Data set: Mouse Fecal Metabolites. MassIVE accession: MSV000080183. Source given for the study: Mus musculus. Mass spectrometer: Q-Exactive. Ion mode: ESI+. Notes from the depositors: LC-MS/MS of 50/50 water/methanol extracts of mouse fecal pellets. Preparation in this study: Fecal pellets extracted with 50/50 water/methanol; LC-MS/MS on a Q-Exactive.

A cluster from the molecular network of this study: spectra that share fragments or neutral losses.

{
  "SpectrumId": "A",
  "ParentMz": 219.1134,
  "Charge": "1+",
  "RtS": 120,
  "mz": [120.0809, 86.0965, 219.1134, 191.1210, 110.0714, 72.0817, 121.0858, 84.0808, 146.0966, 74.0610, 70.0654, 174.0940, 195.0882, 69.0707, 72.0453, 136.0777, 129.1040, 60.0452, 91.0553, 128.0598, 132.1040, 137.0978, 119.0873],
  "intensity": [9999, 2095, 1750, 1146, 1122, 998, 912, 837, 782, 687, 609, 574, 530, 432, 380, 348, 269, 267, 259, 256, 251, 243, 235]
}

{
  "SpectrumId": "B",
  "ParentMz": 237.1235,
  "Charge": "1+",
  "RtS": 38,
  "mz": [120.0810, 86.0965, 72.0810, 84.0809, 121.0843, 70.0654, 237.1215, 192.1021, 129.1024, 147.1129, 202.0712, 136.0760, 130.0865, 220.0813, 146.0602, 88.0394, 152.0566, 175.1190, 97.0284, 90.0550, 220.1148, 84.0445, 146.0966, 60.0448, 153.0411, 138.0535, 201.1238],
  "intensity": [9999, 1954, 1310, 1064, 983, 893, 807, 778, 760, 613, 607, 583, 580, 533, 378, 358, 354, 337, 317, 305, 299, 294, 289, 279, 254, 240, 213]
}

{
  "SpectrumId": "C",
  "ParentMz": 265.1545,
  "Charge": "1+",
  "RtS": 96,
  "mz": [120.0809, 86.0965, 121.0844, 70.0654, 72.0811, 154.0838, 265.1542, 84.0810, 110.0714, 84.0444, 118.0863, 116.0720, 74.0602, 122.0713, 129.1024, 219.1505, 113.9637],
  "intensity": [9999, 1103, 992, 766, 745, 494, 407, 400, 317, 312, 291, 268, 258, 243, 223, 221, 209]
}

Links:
B to C: +28.0310, +C2H4
A to C: +46.0411, +C2H6O

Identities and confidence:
C: Fragment formulas: 120.0809 C8H10N+, 86.0965 C5H12N+. Neutral formula C14H20N2O3 ([M+H]+); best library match Phenylalanylvaline, SMILES CC(C)C(NC(=O)C(N)Cc1ccccc1)C(=O)O. Regioisomers cannot be ruled out by MS2.
B: Likely formula C12H16N2O3 ([M+H]+, ion C12H17N2O3+). (p = 0.93)
A: Likely formula C12H14N2O2 ([M+H]+, ion C12H15N2O2+). Class: Carboxylic acids and derivatives. (p = 0.95)
